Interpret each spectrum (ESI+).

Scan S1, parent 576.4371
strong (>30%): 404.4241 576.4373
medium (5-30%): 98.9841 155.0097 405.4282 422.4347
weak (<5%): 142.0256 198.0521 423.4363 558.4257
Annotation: Best formula C31H62NO6P as [M+H]+; not identified further. RT 1465 s.
Fragment ions: 576.4373: precursor; 558.4257: C31H61NO5P+ (H2O lost); 422.4347: C28H56NO+ (C3H7O5P lost); 404.4241: C28H54N+ (C3H9O6P lost); 198.0521: C5H13NO5P+; 155.0097: C3H8O5P+; 142.0256: C2H9NO4P+; 98.9841: H4O4P+

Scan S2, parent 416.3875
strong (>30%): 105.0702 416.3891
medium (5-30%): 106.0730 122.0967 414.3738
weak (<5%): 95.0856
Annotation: Ion C28H50NO+, likely [M+H]+ of C28H49NO; structure open. Class: Fatty Acyls. RT 1091 s.
Possible structures for C28H49NO [M+H]+ (probability): 0.17 CCCCCCCCCCCCCCCCCCCC(=O)NCCc1ccccc1 (in silico); 0.83 other
Fragment ions: 416.3891: precursor; 122.0967: C8H12N+; 105.0702: C8H9+; 95.0856: C7H11+

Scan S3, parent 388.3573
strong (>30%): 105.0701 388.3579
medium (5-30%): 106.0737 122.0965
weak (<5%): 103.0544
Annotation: [M+H]+ of C26H45NO; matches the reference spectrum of CCCCCCCCCCCCCCCCCC(=O)NCCc1ccccc1. Chain, branch and double-bond positions are not determined. RT 1037 s.
Fragment ions: 388.3579: precursor; 122.0965: C8H12N+; 105.0701: C8H9+; 103.0544: C8H7+

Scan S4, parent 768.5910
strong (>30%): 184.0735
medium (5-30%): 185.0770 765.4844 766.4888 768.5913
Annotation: Lipid: PC O-36:4 (C44H82NO7P, [M+H]+). RT 1086 s.
Fragment ions: 768.5913: precursor; 184.0735: C5H15NO4P+

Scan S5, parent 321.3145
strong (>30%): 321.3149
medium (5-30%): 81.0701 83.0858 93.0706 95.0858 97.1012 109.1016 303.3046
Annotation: Composition C22H41O+; not identified further. RT 1011 s.
Fragment ions: 321.3149: precursor; 303.3046: C22H39+ (H2O lost); 109.1016: C8H13+; 97.1012: C7H13+; 95.0858: C7H11+; 93.0706: C7H9+; 83.0858: C6H11+; 81.0701: C6H9+

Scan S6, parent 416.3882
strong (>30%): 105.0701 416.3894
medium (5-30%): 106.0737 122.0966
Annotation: Composition C28H50NO+; not identified further. Class: Fatty Acyls. RT 1056 s.
Fragment ions: 416.3894: precursor; 122.0966: C8H12N+; 105.0701: C8H9+

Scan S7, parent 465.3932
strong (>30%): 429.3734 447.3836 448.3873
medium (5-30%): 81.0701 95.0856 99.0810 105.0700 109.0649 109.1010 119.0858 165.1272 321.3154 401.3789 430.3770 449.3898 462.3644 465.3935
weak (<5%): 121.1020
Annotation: Composition C29H53O4+; not identified further. RT 1009 s.
Fragment ions: 465.3935: precursor; 447.3836: C29H51O3+ (H2O lost); 429.3734: C29H49O2+ (2 H2O lost); 401.3789: C28H49O+ (CH2O2 + H2O lost); 321.3154: C22H41O+ (C7H12O3 lost); 165.1272: C11H17O+; 121.1020: C9H13+; 119.0858: C9H11+; 109.1010: C8H13+; 109.0649: C7H9O+; 105.0700: C8H9+; 99.0810: C6H11O+; 95.0856: C7H11+; 81.0701: C6H9+

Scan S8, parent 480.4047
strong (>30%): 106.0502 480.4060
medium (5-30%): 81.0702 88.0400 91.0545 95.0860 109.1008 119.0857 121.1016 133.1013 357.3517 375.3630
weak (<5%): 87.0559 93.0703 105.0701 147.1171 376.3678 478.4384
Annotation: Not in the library, but it fragments like FA 22:2 amide of serine offset by +56.0626 = +C4H8. Likely C29H53NO4, observed as [M+H]+. Probably C4H8 more (longer chain); the site is not known. Treat the relationship as a lead only. RT 1053 s.
Fragment ions: 480.4060: precursor; 375.3630: C26H47O+ (C3H7NO3 lost); 357.3517: C26H45+ (C3H9NO4 lost); 147.1171: C11H15+; 133.1013: C10H13+; 121.1016: C9H13+; 119.0857: C9H11+; 109.1008: C8H13+; 106.0502: C3H8NO3+; 105.0701: C8H9+; 95.0860: C7H11+; 93.0703: C7H9+; 88.0400: C3H6NO2+; 81.0702: C6H9+

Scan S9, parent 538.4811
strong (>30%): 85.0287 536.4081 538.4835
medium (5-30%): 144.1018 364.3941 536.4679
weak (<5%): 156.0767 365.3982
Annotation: Composition C33H64NO4+; not identified further. Class: Fatty Acyls. RT 1002 s.
Fragment ions: 538.4835: precursor; 364.3941: C25H50N+ (C8H14O4 lost); 144.1018: C7H14NO2+; 85.0287: C4H5O2+

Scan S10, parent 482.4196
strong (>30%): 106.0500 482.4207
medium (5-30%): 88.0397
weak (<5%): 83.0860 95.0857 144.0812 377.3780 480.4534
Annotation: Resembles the [M+H]+ spectrum of Ser-C21:0 (CCCCCCCCCCCCCCCCCCCCC(=O)NC(CO)C(=O)O, m/z 414.3578); the precursor differs by +C5H8. So [M+H]+ of C29H55NO4. RT 1072 s.
Fragment ions: 482.4207: precursor; 377.3780: C26H49O+ (C3H7NO3 lost); 106.0500: C3H8NO3+; 95.0857: C7H11+; 88.0397: C3H6NO2+; 83.0860: C6H11+

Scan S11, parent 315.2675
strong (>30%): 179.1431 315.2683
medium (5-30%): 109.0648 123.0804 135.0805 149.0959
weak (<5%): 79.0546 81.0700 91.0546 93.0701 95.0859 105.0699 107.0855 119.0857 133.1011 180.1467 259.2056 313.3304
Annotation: Composition C22H35O+; not identified further. RT 1003 s.
Possible structures for C22H34O [M+H]+ (probability): 0.11 CCCCCC1=CC2=C(C(C)C1)C1C=C(C)CCC1C(C)(C)O2; 0.11 CC(C)=CCCC(C)=CCC1CC(CC=C(C)C)C(C)=CC1=O; 0.78 other
Fragment ions: 315.2683: precursor; 259.2056: C18H27O+ (C4H8 lost); 179.1431: C12H19O+ (C10H16 lost); 149.0959: C10H13O+ (C12H22 lost); 135.0805: C9H11O+ (C13H24 lost); 133.1011: C10H13+ (C12H22O lost); 123.0804: C8H11O+ (C14H24 lost); 119.0857: C9H11+ (C13H24O lost); 109.0648: C7H9O+; 107.0855: C8H11+; 105.0699: C8H9+; 95.0859: C7H11+; 93.0701: C7H9+; 91.0546: C7H7+; 81.0700: C6H9+; 79.0546: C6H7+

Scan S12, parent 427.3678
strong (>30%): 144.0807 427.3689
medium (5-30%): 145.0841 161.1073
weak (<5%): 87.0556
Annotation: Ion C28H47N2O+, likely [M+H]+ of C28H46N2O; structure open. Class: Indoles and derivatives. RT 1008 s.
Fragment ions: 427.3689: precursor; 161.1073: C10H13N2+; 144.0807: C10H10N+

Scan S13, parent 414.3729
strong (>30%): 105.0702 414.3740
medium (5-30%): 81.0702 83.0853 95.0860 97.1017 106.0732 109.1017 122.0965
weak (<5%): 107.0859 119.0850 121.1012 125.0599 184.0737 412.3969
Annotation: Ion C28H48NO+, likely [M+H]+ of C28H47NO; structure open. RT 1044 s.
Fragment ions: 414.3740: precursor; 122.0965: C8H12N+; 109.1017: C8H13+; 107.0859: C8H11+; 105.0702: C8H9+; 97.1017: C7H13+; 95.0860: C7H11+; 83.0853: C6H11+; 81.0702: C6H9+

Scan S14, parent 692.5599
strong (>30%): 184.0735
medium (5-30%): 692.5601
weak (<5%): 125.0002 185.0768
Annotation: Level 3: PC O-30:0 | C38H78NO7P | [M+H]+. Only the total of carbons and double bonds is known. RT 1057 s.
Fragment ions: 692.5601: precursor; 184.0735: C5H15NO4P+

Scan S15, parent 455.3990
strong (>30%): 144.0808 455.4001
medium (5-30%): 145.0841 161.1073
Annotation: Neutral formula C30H50N2O ([M+H]+); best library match tryptamine-C20:0, SMILES C(CCCCCCCCCCC)CCCCCCCC(O)=NCCc1c[nH]c2ccccc12. The spectrum does not place double bonds or branches. Class: Indoles and derivatives. RT 1027 s.
Fragment ions: 455.4001: precursor; 161.1073: C10H13N2+; 144.0808: C10H10N+

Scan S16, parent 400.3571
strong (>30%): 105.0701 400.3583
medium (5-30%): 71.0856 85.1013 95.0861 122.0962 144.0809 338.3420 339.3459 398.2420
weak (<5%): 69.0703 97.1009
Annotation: Ion C27H46NO+, likely [M+H]+ of C27H45NO; structure open. RT 1027 s.
Fragment ions: 400.3583: precursor; 144.0809: C10H10N+; 122.0962: C8H12N+; 105.0701: C8H9+; 97.1009: C7H13+; 95.0861: C7H11+; 85.1013: C6H13+; 71.0856: C5H11+; 69.0703: C5H9+

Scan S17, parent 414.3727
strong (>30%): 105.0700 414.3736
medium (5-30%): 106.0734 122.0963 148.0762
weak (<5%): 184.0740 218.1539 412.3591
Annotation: Ion C28H48NO+, likely [M+H]+ of C28H47NO; structure open. Class: Fatty Acyls. RT 1024 s.
Fragment ions: 414.3736: precursor; 148.0762: C9H10NO+; 122.0963: C8H12N+; 105.0700: C8H9+

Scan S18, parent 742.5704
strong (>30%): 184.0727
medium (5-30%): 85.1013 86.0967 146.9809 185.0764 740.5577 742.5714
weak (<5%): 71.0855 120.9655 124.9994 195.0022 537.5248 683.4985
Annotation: Ion C42H81NO7P+, likely [M+H]+ of C42H80NO7P; structure open. Class: Glycerophospholipids. RT 1299 s.
Fragment ions: 742.5714: precursor; 537.5248: C35H69O3+; 184.0727: C5H15NO4P+; 124.9994: C2H6O4P+; 86.0967: C5H12N+; 85.1013: C6H13+; 71.0855: C5H11+

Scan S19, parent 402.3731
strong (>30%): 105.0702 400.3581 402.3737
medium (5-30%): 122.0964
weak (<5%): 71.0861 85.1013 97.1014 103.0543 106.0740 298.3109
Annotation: Ion C27H48NO+, likely [M+H]+ of C27H47NO; structure open. Class: Fatty Acyls. RT 1027 s.
Possible structures for C27H47NO [M+H]+ (probability): 0.18 CCCCCCCCCCCCCCCCCCC(=O)NCCc1ccccc1 (in silico); 0.82 other
Fragment ions: 402.3737: precursor; 122.0964: C8H12N+; 105.0702: C8H9+; 85.1013: C6H13+

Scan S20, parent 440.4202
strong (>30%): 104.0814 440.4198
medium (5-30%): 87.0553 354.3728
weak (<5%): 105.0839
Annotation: Ion C26H54N3O2+; neutral C26H53N3O2, RDBE 2; structure open. RT 1480 s.
Fragment ions: 440.4198: precursor; 354.3728: C23H48NO+ (C3H6N2O lost); 104.0814: C3H10N3O+; 87.0553: C3H7N2O+

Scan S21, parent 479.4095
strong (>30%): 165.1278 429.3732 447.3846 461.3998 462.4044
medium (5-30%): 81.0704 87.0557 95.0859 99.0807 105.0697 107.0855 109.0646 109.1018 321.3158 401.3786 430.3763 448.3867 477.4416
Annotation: Best ion formula, uncertain: C30H55O4+. RT 1086 s.
Fragment ions: 461.3998: C30H53O3+ (H2O lost); 447.3846: C29H51O3+ (CH4O lost); 429.3732: C29H49O2+ (CH6O2 lost); 401.3786: C28H49O+ (C2H6O3 lost); 321.3158: C22H41O+ (C8H14O3 lost); 165.1278: C11H17O+; 109.1018: C8H13+; 109.0646: C7H9O+; 107.0855: C8H11+; 105.0697: C8H9+; 99.0807: C6H11O+; 95.0859: C7H11+; 81.0704: C6H9+

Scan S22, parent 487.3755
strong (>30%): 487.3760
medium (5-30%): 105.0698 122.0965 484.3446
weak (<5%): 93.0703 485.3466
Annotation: Composition C29H52NaO4+; not identified further. Another ion of the same compound would help confirm this. RT 1010 s.
Fragment ions: 487.3760: precursor; 105.0698: C8H9+; 93.0703: C7H9+

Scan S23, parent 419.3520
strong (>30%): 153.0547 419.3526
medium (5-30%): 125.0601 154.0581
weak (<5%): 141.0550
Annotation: Ion C27H47O3+, likely [M+H]+ of C27H46O3; structure open. RT 1080 s.
Possible structures for C27H46O3 [M+H]+ (probability): 0.08 CCCCCCCCCCCCCCCCCCCCC1=CC(=O)C=C(OC)C1=O (in silico); 0.04 COc1c(O)cc(O)cc1CCC(C)CCCC(C)CCCC(C)CCC=C(C)C; 0.88 other
Fragment ions: 419.3526: precursor; 153.0547: C8H9O3+; 125.0601: C7H9O2+

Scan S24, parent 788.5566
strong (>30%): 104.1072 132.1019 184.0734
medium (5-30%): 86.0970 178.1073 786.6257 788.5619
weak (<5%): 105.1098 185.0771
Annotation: Lipid: PC O-38:8 (C46H78NO7P, [M+H]+). RT 1078 s.
Fragment ions: 788.5619: precursor; 184.0734: C5H15NO4P+; 178.1073: C7H16NO4+; 132.1019: C6H14NO2+; 104.1072: C5H14NO+; 86.0970: C5H12N+

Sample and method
Sample origin: Callyspongia (sponge)
Preparation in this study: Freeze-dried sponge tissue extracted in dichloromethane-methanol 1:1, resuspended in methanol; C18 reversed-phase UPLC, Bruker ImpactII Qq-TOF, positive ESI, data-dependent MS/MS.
Extract: dichloromethane-methanol (1:1)
Setting: Solomon Islands
Material: frozen sponge tissue
Method: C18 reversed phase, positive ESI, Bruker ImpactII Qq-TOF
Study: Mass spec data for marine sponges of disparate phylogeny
Tags: Marine sponge, Natural products
MassIVE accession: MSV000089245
